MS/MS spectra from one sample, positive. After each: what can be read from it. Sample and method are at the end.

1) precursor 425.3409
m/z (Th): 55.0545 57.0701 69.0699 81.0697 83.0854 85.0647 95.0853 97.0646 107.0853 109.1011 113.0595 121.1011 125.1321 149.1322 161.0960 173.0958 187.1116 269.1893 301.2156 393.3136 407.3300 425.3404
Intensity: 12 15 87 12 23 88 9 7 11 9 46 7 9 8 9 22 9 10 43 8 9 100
ann: [C4H7+] [C4H9+] [C5H9+] [C6H9+] [C6H11+] [C5H9O+] [C7H11+] [C6H9O+] [C8H11+] [C8H13+] [C6H9O2+] [C9H13+] [C9H17+] [C11H17+] [C11H13O+] [C12H13O+] [C13H15O+] [C19H25O+] [C20H29O2+] [C28H41O+ (CH4O lost)] [C29H43O+ (H2O lost)] [C29H45O2+ precursor]
ID: Ion C29H45O2+, likely [M+H]+ of C29H44O2; structure open. Likely class: Steroids and steroid derivatives. Confidence 0.81. RT 9.9 min.

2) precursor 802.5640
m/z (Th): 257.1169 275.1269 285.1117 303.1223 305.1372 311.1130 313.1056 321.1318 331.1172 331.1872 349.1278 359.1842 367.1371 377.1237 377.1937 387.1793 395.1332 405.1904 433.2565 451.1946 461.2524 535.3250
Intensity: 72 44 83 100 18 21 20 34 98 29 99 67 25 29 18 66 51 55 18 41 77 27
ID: No confident match or formula. RT 9.9 min.

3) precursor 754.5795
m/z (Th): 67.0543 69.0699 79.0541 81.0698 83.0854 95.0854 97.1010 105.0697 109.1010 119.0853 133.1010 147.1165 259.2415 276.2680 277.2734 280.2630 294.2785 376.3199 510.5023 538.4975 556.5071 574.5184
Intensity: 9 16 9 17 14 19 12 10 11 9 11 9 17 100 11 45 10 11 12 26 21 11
ann: [C5H7+] [C5H9+] [C6H7+] [C6H9+] [C6H11+] [C7H11+] [C7H13+] [C8H9+] [C8H13+] [C9H11+] [C10H13+] [C11H15+] [C19H31+] [C19H34N+] - [C18H34NO+] [C19H36NO+] [C24H42NO2+] [C36H64N+] - [C37H66NO2+] [C37H68NO3+]
ID: Ion C43H80NO9+, likely [M+H]+ of C43H79NO9; structure open. Confidence 0.91. RT 10.0 min.

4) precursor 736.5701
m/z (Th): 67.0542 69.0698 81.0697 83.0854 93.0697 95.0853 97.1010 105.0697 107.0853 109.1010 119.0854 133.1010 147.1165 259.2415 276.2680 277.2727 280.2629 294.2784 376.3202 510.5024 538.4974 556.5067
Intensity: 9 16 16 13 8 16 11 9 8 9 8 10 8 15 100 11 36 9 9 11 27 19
ann: [C5H7+] [C5H9+] [C6H9+] [C6H11+] [C7H9+] [C7H11+] [C7H13+] [C8H9+] [C8H11+] [C8H13+] [C9H11+] [C10H13+] [C11H15+] [C19H31+] [C19H34N+] - [C18H34NO+] [C19H36NO+] [C24H42NO2+] [C36H64N+] [C37H64NO+] [C37H66NO2+]
ID: Ion C43H78NO8+, likely [M+H]+ of C43H77NO8; structure open. Confidence 0.94. RT 10.0 min.

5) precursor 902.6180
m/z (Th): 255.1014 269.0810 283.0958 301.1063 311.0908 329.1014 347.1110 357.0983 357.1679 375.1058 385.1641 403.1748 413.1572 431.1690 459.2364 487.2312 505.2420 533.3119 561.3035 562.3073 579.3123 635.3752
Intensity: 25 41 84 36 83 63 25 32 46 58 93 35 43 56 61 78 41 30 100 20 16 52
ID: No annotation. RT 10.1 min.

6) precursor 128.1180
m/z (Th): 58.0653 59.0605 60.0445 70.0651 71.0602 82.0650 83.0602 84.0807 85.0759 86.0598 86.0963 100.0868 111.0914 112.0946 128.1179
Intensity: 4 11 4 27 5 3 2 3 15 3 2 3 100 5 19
ann: - [C2H7N2+ (C4H7N lost)] - [C4H8N+ (C2H6N2 lost)] [C3H7N2+ (C3H7N lost)] - - - [C4H9N2+ (C2H5N lost)] - - - [C6H11N2+ (NH3 lost)] - [C6H14N3+ precursor]
ID: The ion is C6H14N3+. Confidence 1.00. RT 10.1 min.
Chance of each structure for C6H13N3 [M+H]+: 2-(2-methyl-4,5-dihydroimidazol-1-yl)ethanamine, CC1=NCCN1CCN 10%; none of these 90%

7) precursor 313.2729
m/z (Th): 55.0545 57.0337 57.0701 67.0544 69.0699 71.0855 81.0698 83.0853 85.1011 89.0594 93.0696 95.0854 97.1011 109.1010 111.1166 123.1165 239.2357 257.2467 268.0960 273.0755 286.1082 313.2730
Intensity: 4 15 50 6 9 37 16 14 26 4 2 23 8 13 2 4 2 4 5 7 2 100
ann: [C4H7+] [C3H5O+] [C4H9+] [C5H7+] [C5H9+] [C5H11+] [C6H9+] [C6H11+] [C6H13+] - - [C7H11+] [C7H13+] [C8H13+] - [C9H15+] [C16H31O+ (C3H6O2 lost)] [C16H33O2+ (C3H4O lost)] - - - [C19H37O3+ precursor]
ID: The ion is C19H37O3+. Likely class: Glycerolipids. Confidence 1.00. RT 10.1 min.

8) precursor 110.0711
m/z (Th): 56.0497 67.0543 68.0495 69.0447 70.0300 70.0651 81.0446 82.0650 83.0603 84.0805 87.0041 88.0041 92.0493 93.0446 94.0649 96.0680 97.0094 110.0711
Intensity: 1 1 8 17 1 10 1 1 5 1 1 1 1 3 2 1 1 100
ann: [C3H6N+ (C2H2N2 lost)] - [C4H6N+ (CH2N2 lost)] [C3H5N2+ (C2H3N lost)] - [C4H8N+ (CN2 lost)] [C4H5N2+ (CH3N lost)] - [C4H7N2+ (HCN lost)] - - - - [C5H5N2+ (NH3 lost)] - - - [C5H8N3+ precursor]
ID: The ion is C5H8N3+. Confidence 1.00. RT 10.1 min.

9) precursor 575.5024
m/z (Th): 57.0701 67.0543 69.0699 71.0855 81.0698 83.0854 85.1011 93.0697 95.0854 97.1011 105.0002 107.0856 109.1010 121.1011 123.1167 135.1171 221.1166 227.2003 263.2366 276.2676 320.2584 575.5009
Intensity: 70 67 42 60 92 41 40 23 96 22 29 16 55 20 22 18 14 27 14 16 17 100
ann: [C4H9+] [C5H7+] [C5H9+] [C5H11+] [C6H9+] [C6H11+] [C6H13+] [C7H9+] [C7H11+] [C7H13+] - [C8H11+] [C8H13+] [C9H13+] [C9H15+] [C10H15+] [C13H17O3+] [C14H27O2+] [C18H31O+] - - [C37H67O4+ precursor]
ID: The ion is C37H67O4+. Likely class: Glycerolipids. Confidence 1.00. RT 10.1 min.

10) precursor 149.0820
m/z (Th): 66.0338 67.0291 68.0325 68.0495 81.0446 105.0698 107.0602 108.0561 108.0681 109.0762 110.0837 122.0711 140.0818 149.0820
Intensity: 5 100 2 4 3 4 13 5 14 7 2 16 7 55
ann: [C4H4N+ (C3H5N3 lost)] [C3H3N2+ (C4H6N2 lost)] - - - - [C6H7N2+ (CH2N2 lost)] [C5H6N3+ (C2H3N lost)] [C6H8N2+•] [C6H9N2+ (CN2 lost)] - [C6H8N3+ (HCN lost)] - [C7H9N4+ precursor]
ID: The ion is C7H9N4+. Confidence 1.00. RT 10.2 min.

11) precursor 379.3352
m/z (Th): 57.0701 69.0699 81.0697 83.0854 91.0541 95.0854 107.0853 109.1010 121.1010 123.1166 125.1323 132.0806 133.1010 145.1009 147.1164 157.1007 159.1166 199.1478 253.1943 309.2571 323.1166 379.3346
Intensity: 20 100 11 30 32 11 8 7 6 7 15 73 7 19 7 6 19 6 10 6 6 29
ann: [C4H9+] [C5H9+] [C6H9+] [C6H11+] [C7H7+] [C7H11+] [C8H11+] [C8H13+] [C9H13+] [C9H15+] [C9H17+] - [C10H13+] [C11H13+] [C11H15+] [C12H13+] [C12H15+] [C15H19+] [C19H25+] [C23H33+ (C5H10 lost)] - [C28H43+ precursor]
ID: The ion is C28H43+. Likely class: Steroids and steroid derivatives. Confidence 1.00. RT 10.2 min.
Chance of each structure: Ergosterol, CC(C)C(C)C=CC(C)C1CCC2C3=CC=C4CC(O)CCC4(C)C3CCC21C as [M+H-H2O]+ 26%; CC(C)C(C)C=CC(C)C1CCC2C3C(O)C=C4CC(O)CCC4(C)C3CCC12C as [M+H-2H2O]+ 8%; CC1=C(C=CC2=CCCC3(C)C2CCC3C(C)C=CC(C)C(C)C)CC(O)CC1 as [M+H-H2O]+ 4%; ergosta-7,22-diene-3beta,6beta-diol, CC(C)C(C)C=CC(C)C1CCC2C3=CC(O)C4CC(O)CCC4(C)C3CCC21C as [M+H-2H2O]+ 3%; none of these 59%

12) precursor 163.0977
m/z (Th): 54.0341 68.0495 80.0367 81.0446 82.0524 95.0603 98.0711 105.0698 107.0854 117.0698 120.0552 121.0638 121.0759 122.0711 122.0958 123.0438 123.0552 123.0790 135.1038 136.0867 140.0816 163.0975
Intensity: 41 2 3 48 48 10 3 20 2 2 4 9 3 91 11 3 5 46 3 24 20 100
ann: [C3H4N+] - - [C4H5N2+ (C4H6N2 lost)] - [C5H7N2+ (C3H4N2 lost)] - - - - - - - [C6H8N3+ (C2H3N lost)] - - - [C6H9N3+•] - [C7H10N3+ (HCN lost)] - [C8H11N4+ precursor]
ID: The ion is C8H11N4+. Confidence 1.00. RT 10.2 min.

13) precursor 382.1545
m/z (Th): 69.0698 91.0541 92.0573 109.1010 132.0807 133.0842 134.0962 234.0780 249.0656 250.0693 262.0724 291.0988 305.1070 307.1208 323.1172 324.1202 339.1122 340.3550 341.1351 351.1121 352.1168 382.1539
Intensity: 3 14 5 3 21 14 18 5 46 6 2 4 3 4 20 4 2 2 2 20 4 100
ann: - - - - - - [C9H12N+] [C15H10N2O+•] [C15H9N2O2+] - - - [C22H13N2+ (C2H7NO2 lost)] - [C22H15N2O+ (C2H5NO lost)] - - - - [C23H15N2O2+ (CH5N lost)] - [C24H20N3O2+ precursor]
ID: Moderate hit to Benzomalvin-A, CN1C(=O)c2ccccc2-n2c(nc3ccccc3c2=O)C1Cc1ccccc1; C24H19N3O2 as [M+H]+. The formula is firmer than the structure. RT 10.3 min.

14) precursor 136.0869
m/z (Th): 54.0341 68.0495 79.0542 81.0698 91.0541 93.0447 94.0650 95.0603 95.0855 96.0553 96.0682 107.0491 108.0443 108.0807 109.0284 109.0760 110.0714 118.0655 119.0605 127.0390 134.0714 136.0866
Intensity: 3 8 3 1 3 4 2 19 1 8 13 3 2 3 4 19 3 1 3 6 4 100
ann: [C3H4N+ (C4H6N2 lost)] [C4H6N+ (C3H4N2 lost)] [C6H7+ (CH3N3 lost)] [C6H9+ (CHN3 lost)] - [C5H5N2+ (C2H5N lost)] [C6H8N+ (CH2N2 lost)] [C5H7N2+ (C2H3N lost)] - [C4H6N3+ (C3H4 lost)] - - - - - [C6H9N2+ (HCN lost)] [C5H8N3+ (C2H2 lost)] - [C7H7N2+ (NH3 lost)] - - [C7H10N3+ precursor]
ID: The ion is C7H10N3+. Confidence 1.00. RT 10.4 min.

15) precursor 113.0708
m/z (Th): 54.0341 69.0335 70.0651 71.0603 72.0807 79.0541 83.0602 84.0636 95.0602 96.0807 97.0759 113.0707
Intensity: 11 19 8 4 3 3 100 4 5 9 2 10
ann: [C3H4N+ (C2H5NO lost)] [C4H5O+ (CH4N2 lost)] [C4H8N+ (HNCO lost)] - - - [C4H7N2+ (CH2O lost)] - [C5H7N2+ (H2O lost)] - - [C5H9N2O+ precursor]
ID: Ion C5H9N2O+, likely [M+H]+ of C5H8N2O; structure open. Confidence 0.92. RT 10.4 min.
Chance of each structure for C5H8N2O [M+H]+: 2H-pyrimidin-1-ylmethanol, OCN1C=CC=NC1 28%; none of these 72%

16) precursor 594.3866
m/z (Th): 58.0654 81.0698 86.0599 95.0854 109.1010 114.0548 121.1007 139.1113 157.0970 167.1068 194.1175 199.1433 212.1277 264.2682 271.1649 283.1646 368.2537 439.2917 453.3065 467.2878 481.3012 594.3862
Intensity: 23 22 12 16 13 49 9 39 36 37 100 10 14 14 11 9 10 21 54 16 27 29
ann: [C3H8N+] [C6H9+] [C4H8NO+] [C7H11+] [C8H13+] [C5H8NO2+] [C9H13+] [C9H15O+] [C7H13N2O2+] [C10H15O2+] [C11H16NO2+] [C10H19N2O2+] [C11H18NO3+] [C18H34N+] [C13H23N2O4+] [C14H23N2O4+] [C19H34N3O4+] [C22H39N4O5+] [C23H41N4O5+] [C25H41NO7+•] [C24H41N4O6+] [C30H52N5O7+ precursor]
ID: The ion is C30H52N5O7+. Likely class: Peptidomimetics. Confidence 1.00. RT 10.4 min.

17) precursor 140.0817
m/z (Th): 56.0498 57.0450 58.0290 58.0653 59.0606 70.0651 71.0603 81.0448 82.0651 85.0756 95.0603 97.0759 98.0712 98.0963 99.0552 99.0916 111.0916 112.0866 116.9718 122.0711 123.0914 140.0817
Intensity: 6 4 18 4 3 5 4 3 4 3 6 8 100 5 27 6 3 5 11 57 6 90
ann: [C3H6N+ (C3H4N2O lost)] - [C2H4NO+ (C4H6N2 lost)] - - [C4H8N+ (C2H2N2O lost)] [C3H7N2+ (C3H3NO lost)] - - - [C5H7N2+ (CH3NO lost)] [C5H9N2+ (HNCO lost)] [C4H8N3+ (C2H2O lost)] - [C4H7N2O+ (C2H3N lost)] - - [C5H10N3+ (CO lost)] - [C6H8N3+ (H2O lost)] - [C6H10N3O+ precursor]
ID: The ion is C6H10N3O+. Confidence 0.99. RT 10.5 min.

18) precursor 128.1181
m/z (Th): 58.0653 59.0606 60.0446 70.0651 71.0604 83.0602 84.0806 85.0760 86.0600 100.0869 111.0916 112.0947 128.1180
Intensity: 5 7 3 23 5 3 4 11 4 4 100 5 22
ann: [C3H8N+ (C3H6N2 lost)] [C2H7N2+ (C4H7N lost)] - [C4H8N+ (C2H6N2 lost)] [C3H7N2+ (C3H7N lost)] - - [C4H9N2+ (C2H5N lost)] - - [C6H11N2+ (NH3 lost)] - [C6H14N3+ precursor]
ID: The ion is C6H14N3+. Confidence 1.00. RT 10.5 min.
Chance of each structure for C6H13N3 [M+H]+: 2-(2-methyl-4,5-dihydroimidazol-1-yl)ethanamine, CC1=NCCN1CCN 10%; none of these 90%

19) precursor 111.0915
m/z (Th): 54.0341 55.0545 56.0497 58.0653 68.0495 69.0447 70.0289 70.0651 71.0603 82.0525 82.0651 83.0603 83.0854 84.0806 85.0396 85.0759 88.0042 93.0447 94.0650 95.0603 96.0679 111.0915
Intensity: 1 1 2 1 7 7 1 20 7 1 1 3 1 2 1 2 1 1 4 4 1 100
ann: [C3H4N+ (C3H7N lost)] - [C3H6N+ (C3H5N lost)] [C3H8N+ (C3H3N lost)] [C4H6N+ (C2H5N lost)] [C3H5N2+ (C3H6 lost)] - [C4H8N+ (C2H3N lost)] [C3H7N2+ (C3H4 lost)] - [C5H8N+ (CH3N lost)] [C4H7N2+ (C2H4 lost)] - [C5H10N+ (HCN lost)] - [C4H9N2+ (C2H2 lost)] - - [C6H8N+ (NH3 lost)] [C5H7N2+ (CH4 lost)] - [C6H11N2+ precursor]
ID: The ion is C6H11N2+. Confidence 1.00. RT 10.6 min.

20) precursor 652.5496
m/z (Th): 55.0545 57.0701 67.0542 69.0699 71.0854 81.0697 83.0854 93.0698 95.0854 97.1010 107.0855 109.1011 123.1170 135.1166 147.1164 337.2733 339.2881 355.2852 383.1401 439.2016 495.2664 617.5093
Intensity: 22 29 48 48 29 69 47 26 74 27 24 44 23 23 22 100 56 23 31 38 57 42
ann: [C4H7+] [C4H9+] [C5H7+] [C5H9+] [C5H11+] [C6H9+] [C6H11+] [C7H9+] [C7H11+] [C7H13+] [C8H11+] [C8H13+] [C9H15+] [C10H15+] [C11H15+] [C21H37O3+] [C21H39O3+] [C24H37NO+•] - - - -
ID: The ion is C39H74NO6+. Likely class: Glycerolipids. Confidence 0.96. RT 10.6 min.

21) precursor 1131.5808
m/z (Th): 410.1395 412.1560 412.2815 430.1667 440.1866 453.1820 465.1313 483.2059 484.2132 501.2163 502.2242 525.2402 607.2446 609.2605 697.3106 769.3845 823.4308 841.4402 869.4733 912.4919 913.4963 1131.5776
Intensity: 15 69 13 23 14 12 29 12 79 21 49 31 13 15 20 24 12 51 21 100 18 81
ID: No annotation. RT 10.6 min.

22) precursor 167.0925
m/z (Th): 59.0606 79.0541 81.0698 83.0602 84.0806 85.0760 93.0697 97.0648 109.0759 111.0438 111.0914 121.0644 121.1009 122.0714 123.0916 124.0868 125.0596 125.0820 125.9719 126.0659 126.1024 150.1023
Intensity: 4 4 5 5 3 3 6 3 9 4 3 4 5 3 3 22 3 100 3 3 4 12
ann: - - - [C4H7N2+ (C3H4N2O lost)] - - - - [C6H9N2+ (CH2N2O lost)] - - - - - - [C6H10N3+ (HNCO lost)] - [C5H9N4+ (C2H2O lost)] - - - -
ID: Ion C7H11N4O+, likely [M+H]+ of C7H10N4O; structure open. Likely class: Organonitrogen compounds. Confidence 0.92. RT 10.8 min.
Chance of each structure for C7H10N4O [M+H]+: CC(=O)Nc1nc(C)nc(C)n1 (in silico) 6%; CC(=O)Nc1nnc(C)c(C)n1 (in silico) 5%; N-[6-(methylamino)pyrimidin-4-yl]acetamide, CNc1cc(NC(C)=O)ncn1 4%; none of these 85%

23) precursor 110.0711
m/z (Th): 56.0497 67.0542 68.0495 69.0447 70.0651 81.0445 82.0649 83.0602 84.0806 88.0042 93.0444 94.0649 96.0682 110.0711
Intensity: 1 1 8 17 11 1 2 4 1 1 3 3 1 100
ann: [C3H6N+ (C2H2N2 lost)] - [C4H6N+ (CH2N2 lost)] [C3H5N2+ (C2H3N lost)] [C4H8N+ (CN2 lost)] [C4H5N2+ (CH3N lost)] - [C4H7N2+ (HCN lost)] - - [C5H5N2+ (NH3 lost)] - - [C5H8N3+ precursor]
ID: The ion is C5H8N3+. Confidence 1.00. RT 10.8 min.

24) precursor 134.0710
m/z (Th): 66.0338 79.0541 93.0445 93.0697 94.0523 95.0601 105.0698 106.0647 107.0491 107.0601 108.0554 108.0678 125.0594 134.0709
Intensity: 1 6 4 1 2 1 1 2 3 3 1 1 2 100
ann: [C4H4N+ (C3H4N2 lost)] [C6H7+ (CHN3 lost)] [C5H5N2+ (C2H3N lost)] - [C5H6N2+•] [C5H7N2+ (C2HN lost)] - - - [C6H7N2+ (HCN lost)] - [C6H8N2+•] - [C7H8N3+ precursor]
ID: The ion is C7H8N3+. Confidence 1.00. RT 10.8 min.

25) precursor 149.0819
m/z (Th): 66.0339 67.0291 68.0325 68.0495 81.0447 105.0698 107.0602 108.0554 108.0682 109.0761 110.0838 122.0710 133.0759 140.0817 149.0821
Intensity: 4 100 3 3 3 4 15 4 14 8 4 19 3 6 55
ann: - [C3H3N2+ (C4H6N2 lost)] - - - - [C6H7N2+ (CH2N2 lost)] [C5H6N3+ (C2H3N lost)] [C6H8N2+•] [C6H9N2+ (CN2 lost)] - [C6H8N3+ (HCN lost)] - - [C7H9N4+ precursor]
ID: The ion is C7H9N4+. Confidence 1.00. RT 10.8 min.

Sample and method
Source: Alternaria
Mass spectrometer: Q Exactive
Study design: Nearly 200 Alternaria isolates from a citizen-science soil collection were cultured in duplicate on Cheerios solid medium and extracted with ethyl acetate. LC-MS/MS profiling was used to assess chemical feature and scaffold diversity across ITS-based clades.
Extract: ethyl acetate
Method: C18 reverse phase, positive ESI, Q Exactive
Time: 3 weeks
Material: fungal culture extract
Dataset: Chemical and Genetic Fungal Diversity
Keywords: LCMS, ALTERNARIA
Repository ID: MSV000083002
